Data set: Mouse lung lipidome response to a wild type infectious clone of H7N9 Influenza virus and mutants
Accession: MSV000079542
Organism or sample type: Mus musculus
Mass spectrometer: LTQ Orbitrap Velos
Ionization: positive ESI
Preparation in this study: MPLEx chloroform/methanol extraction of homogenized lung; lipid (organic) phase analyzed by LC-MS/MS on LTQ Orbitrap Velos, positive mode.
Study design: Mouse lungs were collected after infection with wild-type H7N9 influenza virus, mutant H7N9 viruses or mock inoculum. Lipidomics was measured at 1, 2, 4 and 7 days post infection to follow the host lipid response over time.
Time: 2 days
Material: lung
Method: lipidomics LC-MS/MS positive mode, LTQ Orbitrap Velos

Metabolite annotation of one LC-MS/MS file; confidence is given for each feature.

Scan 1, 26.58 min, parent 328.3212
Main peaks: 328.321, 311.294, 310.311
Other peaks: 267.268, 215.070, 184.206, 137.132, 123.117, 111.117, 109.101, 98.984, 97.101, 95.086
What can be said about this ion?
NAE 18:0, CCCCCCCCCCCCCCCCCC(=O)NCCO or a close isomer (C20H41NO2, [M+H]+).
Annotated peaks: 95.086 C7H11+; 97.101 C7H13+; 109.101 C8H13+; 123.117 C9H15+; 267.268 C18H35O+; 310.311 C20H40NO+; 311.294 C20H39O2+; 328.321 C20H42NO2+ (precursor)
Structure candidates for C20H41NO2 [M+H]+, most likely first: NAE 18:0, CCCCCCCCCCCCCCCCCC(=O)NCCO 0.35; none of these 0.65

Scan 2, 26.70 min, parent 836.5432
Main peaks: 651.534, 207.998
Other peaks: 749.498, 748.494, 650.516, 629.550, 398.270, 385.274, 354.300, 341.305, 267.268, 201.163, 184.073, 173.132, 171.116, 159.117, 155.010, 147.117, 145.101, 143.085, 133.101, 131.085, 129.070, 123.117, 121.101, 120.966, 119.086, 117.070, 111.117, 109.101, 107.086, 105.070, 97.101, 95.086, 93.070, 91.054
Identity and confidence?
[M+H]+ of PS 40:6, C46H78NO10P (rule-based lipid annotation).
Annotated peaks: 91.054 C7H7+; 93.070 C7H9+; 95.086 C7H11+; 97.101 C7H13+; 105.070 C8H9+; 107.086 C8H11+; 109.101 C8H13+; 117.070 C9H9+; 119.086 C9H11+; 121.101 C9H13+; 123.117 C9H15+; 131.085 C10H11+; 133.101 C10H13+; 145.101 C11H13+; 159.117 C12H15+; 201.163 C15H21+; 341.305 C21H41O3+; 354.300 C21H40NO3+; 385.274 C25H37O3+; 398.270 C25H36NO3+; 629.550 C41H73O4+; 748.494 C42H71NO8P+

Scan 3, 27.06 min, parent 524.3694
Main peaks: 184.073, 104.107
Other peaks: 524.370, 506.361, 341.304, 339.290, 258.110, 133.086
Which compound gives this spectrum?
Fragments are those of a lysophosphatidylcholine. Mass fits LPC 18:0, C26H54NO7P, as [M+H]+.
Annotated peaks: 104.107 C5H14NO+; 184.073 C5H15NO4P+; 506.361 C26H53NO6P+; 524.370 C26H55NO7P+ (precursor)

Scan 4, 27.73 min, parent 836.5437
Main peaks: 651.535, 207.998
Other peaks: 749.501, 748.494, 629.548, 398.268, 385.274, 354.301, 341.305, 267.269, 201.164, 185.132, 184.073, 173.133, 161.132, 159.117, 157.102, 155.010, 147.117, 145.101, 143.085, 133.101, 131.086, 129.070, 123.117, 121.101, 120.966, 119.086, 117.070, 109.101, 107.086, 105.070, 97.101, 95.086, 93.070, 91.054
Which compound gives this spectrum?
Lipid: PS 40:6 (C46H78NO10P, [M+H]+). Sum composition; the individual chains are not resolved.
Annotated peaks: 91.054 C7H7+; 93.070 C7H9+; 95.086 C7H11+; 97.101 C7H13+; 105.070 C8H9+; 107.086 C8H11+; 109.101 C8H13+; 117.070 C9H9+; 119.086 C9H11+; 121.101 C9H13+; 123.117 C9H15+; 131.086 C10H11+; 133.101 C10H13+; 145.101 C11H13+; 159.117 C12H15+; 267.269 C18H35O+; 341.305 C21H41O3+; 354.301 C21H40NO3+; 748.494 C42H71NO8P+

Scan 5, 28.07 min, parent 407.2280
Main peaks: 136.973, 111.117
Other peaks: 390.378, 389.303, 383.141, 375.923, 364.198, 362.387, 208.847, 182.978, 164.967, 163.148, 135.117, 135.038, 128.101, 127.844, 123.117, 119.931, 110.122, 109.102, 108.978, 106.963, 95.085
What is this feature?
C20H39O4S2+; most likely C20H38O4S2 as [M+H]+. No structure assigned.
Annotated peaks: 95.085 C7H11+; 106.963 C2H3OS2+; 108.978 C2H5OS2+; 109.102 C8H13+; 111.117 C8H15+; 123.117 C9H15+; 136.973 C3H5O2S2+; 164.967 C4H5O3S2+; 182.978 C4H7O4S2+
Structure candidates for C20H38O4S2 [M+H]+, most likely first: CCCCC(CC)COC(=O)CSSCC(=O)OCC(CC)CCCC 0.13; CC(C)CCCCCOC(=O)CSSCC(=O)OCCCCCC(C)C 0.12; octyl 2-[(2-octoxy-2-oxoethyl)disulfanyl]acetate, CCCCCCCCOC(=O)CSSCC(=O)OCCCCCCCC 0.06; none of these 0.69

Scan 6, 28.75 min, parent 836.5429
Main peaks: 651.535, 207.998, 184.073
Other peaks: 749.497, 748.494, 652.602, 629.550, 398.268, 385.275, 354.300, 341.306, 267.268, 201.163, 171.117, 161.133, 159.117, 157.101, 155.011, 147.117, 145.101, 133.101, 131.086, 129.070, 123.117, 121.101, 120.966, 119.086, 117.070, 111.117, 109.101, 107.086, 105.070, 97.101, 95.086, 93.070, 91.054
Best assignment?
Level 3: PS 40:6 | C46H78NO10P | [M+H]+.
Annotated peaks: 91.054 C7H7+; 93.070 C7H9+; 95.086 C7H11+; 97.101 C7H13+; 105.070 C8H9+; 107.086 C8H11+; 109.101 C8H13+; 117.070 C9H9+; 119.086 C9H11+; 121.101 C9H13+; 123.117 C9H15+; 131.086 C10H11+; 133.101 C10H13+; 145.101 C11H13+; 159.117 C12H15+; 267.268 C18H35O+; 341.306 C21H41O3+; 354.300 C21H40NO3+; 385.275 C25H37O3+; 629.550 C41H73O4+; 748.494 C42H71NO8P+

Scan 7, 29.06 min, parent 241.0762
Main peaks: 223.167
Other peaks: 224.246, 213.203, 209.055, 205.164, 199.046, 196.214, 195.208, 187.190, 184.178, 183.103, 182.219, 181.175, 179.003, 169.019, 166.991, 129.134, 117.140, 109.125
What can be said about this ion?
Not annotated.

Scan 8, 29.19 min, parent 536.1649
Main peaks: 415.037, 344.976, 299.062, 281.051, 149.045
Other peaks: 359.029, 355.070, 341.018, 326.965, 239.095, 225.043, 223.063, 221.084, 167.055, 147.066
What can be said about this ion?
No confident match or formula.

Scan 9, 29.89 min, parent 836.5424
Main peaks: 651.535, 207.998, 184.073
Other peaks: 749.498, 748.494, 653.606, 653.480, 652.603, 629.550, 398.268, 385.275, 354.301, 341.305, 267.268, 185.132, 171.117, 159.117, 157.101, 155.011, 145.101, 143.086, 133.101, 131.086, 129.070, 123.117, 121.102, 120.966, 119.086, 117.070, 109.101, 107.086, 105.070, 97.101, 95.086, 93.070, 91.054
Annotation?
phosphatidylserine; PS 40:6; C46H78NO10P; [M+H]+. Only the total of carbons and double bonds is known.
Annotated peaks: 91.054 C7H7+; 93.070 C7H9+; 95.086 C7H11+; 97.101 C7H13+; 105.070 C8H9+; 107.086 C8H11+; 109.101 C8H13+; 117.070 C9H9+; 119.086 C9H11+; 121.102 C9H13+; 123.117 C9H15+; 131.086 C10H11+; 133.101 C10H13+; 145.101 C11H13+; 159.117 C12H15+; 267.268 C18H35O+; 341.305 C21H41O3+; 354.301 C21H40NO3+; 385.275 C25H37O3+; 629.550 C41H73O4+; 652.603 C44H78NO2+; 748.494 C42H71NO8P+

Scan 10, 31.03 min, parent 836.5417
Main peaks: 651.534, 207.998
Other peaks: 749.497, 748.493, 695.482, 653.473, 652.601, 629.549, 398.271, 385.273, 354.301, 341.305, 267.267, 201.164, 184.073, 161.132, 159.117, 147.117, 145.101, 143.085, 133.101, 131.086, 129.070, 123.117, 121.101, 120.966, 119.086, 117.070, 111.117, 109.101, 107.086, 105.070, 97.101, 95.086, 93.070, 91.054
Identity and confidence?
Lipid: PS 40:6 (C46H78NO10P, [M+H]+). Only the total of carbons and double bonds is known.
Annotated peaks: 91.054 C7H7+; 93.070 C7H9+; 95.086 C7H11+; 97.101 C7H13+; 105.070 C8H9+; 107.086 C8H11+; 109.101 C8H13+; 117.070 C9H9+; 119.086 C9H11+; 123.117 C9H15+; 129.070 C10H9+; 131.086 C10H11+; 133.101 C10H13+; 143.085 C11H11+; 145.101 C11H13+; 147.117 C11H15+; 159.117 C12H15+; 201.164 C15H21+; 267.267 C18H35O+; 341.305 C21H41O3+; 354.301 C21H40NO3+; 629.549 C41H73O4+; 652.601 C44H78NO2+; 748.493 C42H71NO8P+

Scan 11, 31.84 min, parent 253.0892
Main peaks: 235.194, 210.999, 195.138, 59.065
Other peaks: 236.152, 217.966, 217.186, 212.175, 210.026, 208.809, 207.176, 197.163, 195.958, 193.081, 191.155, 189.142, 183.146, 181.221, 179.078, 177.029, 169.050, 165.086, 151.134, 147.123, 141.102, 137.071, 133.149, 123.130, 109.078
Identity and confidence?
Unknown.

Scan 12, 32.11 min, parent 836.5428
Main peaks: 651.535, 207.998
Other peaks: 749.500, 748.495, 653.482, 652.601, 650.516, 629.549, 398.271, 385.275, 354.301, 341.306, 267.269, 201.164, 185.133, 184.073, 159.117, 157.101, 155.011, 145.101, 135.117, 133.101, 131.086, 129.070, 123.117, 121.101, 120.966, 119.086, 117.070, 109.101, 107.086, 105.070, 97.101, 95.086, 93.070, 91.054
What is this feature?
Lipid: PS 40:6 (C46H78NO10P, [M+H]+).
Annotated peaks: 91.054 C7H7+; 93.070 C7H9+; 95.086 C7H11+; 97.101 C7H13+; 105.070 C8H9+; 107.086 C8H11+; 109.101 C8H13+; 117.070 C9H9+; 119.086 C9H11+; 121.101 C9H13+; 123.117 C9H15+; 131.086 C10H11+; 133.101 C10H13+; 145.101 C11H13+; 155.011 C3H8O5P+; 159.117 C12H15+; 201.164 C15H21+; 267.269 C18H35O+; 341.306 C21H41O3+; 385.275 C25H37O3+; 629.549 C41H73O4+; 652.601 C44H78NO2+; 748.495 C42H71NO8P+

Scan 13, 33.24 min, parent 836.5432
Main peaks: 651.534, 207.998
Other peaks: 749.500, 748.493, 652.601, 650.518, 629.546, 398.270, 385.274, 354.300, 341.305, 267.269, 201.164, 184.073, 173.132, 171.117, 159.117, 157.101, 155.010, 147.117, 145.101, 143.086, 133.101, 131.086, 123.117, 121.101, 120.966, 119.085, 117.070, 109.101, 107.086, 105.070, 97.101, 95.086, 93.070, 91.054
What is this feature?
phosphatidylserine; PS 40:6; C46H78NO10P; [M+H]+.
Annotated peaks: 91.054 C7H7+; 93.070 C7H9+; 95.086 C7H11+; 97.101 C7H13+; 105.070 C8H9+; 107.086 C8H11+; 109.101 C8H13+; 117.070 C9H9+; 119.085 C9H11+; 121.101 C9H13+; 123.117 C9H15+; 131.086 C10H11+; 133.101 C10H13+; 145.101 C11H13+; 157.101 C12H13+; 159.117 C12H15+; 267.269 C18H35O+; 341.305 C21H41O3+; 354.300 C21H40NO3+; 385.274 C25H37O3+; 748.493 C42H71NO8P+

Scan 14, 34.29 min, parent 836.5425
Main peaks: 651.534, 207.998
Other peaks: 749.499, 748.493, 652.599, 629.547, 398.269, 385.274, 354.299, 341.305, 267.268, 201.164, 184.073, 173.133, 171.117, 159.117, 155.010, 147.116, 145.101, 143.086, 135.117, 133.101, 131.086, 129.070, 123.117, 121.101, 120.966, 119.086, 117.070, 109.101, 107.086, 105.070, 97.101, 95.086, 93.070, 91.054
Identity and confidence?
PS 40:6, C46H78NO10P, [M+H]+; phosphatidylserine by its class-specific fragments.
Annotated peaks: 91.054 C7H7+; 93.070 C7H9+; 95.086 C7H11+; 97.101 C7H13+; 105.070 C8H9+; 107.086 C8H11+; 109.101 C8H13+; 117.070 C9H9+; 119.086 C9H11+; 121.101 C9H13+; 123.117 C9H15+; 131.086 C10H11+; 133.101 C10H13+; 145.101 C11H13+; 159.117 C12H15+; 201.164 C15H21+; 267.268 C18H35O+; 341.305 C21H41O3+; 354.299 C21H40NO3+; 385.274 C25H37O3+; 748.493 C42H71NO8P+

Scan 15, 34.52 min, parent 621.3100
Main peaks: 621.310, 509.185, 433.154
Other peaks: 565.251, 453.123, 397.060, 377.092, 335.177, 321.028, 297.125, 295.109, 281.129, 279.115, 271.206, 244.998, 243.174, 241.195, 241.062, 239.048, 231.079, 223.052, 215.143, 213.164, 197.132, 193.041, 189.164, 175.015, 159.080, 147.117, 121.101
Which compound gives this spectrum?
C33H51O7P2+; most likely C33H50O7P2 as [M+H]+. No structure assigned. Class: Benzene and substituted derivatives.
Annotated peaks: 147.117 C11H15+; 159.080 C11H11O+; 213.164 C16H21+; 215.143 C15H19O+; 223.052 C11H12O3P+; 241.062 C11H14O4P+; 241.195 C18H25+; 243.174 C17H23O+; 244.998 C5H11O7P2+; 271.206 C19H27O+; 279.115 C15H20O3P+; 295.109 C15H20O4P+; 297.125 C15H22O4P+; 321.028 C11H15O7P2+; 335.177 C19H28O3P+; 377.092 C15H23O7P2+; 397.060 C17H19O7P2+; 433.154 C19H31O7P2+; 453.123 C21H27O7P2+; 509.185 C25H35O7P2+; 565.251 C29H43O7P2+; 621.310 C33H51O7P2+ (precursor)
Structure candidates for C33H50O7P2 [M+H]+, most likely first: CC(C)(C)c1ccc(OP2OCC3(CO2)COP(=O)(Oc2ccc(C(C)(C)C)cc2C(C)(C)C)OC3)c(C(C)(C)C)c1 0.30; CC(C)(C)c1ccc(OP2(=O)OCC3(CO2)COP(=O)(c2ccc(C(C)(C)C)cc2C(C)(C)C)OC3)c(C(C)(C)C)c1 (in silico) 0.04; none of these 0.66

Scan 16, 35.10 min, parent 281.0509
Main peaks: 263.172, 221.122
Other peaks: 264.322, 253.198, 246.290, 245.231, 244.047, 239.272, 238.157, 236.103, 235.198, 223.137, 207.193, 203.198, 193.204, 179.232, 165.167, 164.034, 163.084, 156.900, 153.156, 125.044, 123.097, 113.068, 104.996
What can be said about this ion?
No confident match or formula.

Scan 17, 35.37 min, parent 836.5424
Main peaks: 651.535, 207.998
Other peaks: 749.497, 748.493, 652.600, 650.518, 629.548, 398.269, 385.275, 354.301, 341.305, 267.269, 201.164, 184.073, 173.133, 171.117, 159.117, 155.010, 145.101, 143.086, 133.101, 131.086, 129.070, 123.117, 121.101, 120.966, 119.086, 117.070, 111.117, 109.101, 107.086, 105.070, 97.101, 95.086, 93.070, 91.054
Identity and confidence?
Fragments are those of a phosphatidylserine. Mass fits PS 40:6, C46H78NO10P, as [M+H]+. Sum composition; the individual chains are not resolved.
Annotated peaks: 91.054 C7H7+; 93.070 C7H9+; 95.086 C7H11+; 97.101 C7H13+; 105.070 C8H9+; 107.086 C8H11+; 109.101 C8H13+; 117.070 C9H9+; 119.086 C9H11+; 121.101 C9H13+; 123.117 C9H15+; 131.086 C10H11+; 133.101 C10H13+; 143.086 C11H11+; 145.101 C11H13+; 159.117 C12H15+; 267.269 C18H35O+; 341.305 C21H41O3+; 354.301 C21H40NO3+; 385.275 C25H37O3+; 748.493 C42H71NO8P+

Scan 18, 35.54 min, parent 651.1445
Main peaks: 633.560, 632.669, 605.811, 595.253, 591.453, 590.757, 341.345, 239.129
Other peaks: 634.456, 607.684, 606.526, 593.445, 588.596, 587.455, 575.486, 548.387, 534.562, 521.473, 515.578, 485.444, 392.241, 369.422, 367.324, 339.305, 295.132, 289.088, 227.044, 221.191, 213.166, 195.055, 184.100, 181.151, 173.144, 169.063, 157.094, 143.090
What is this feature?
Unassigned.
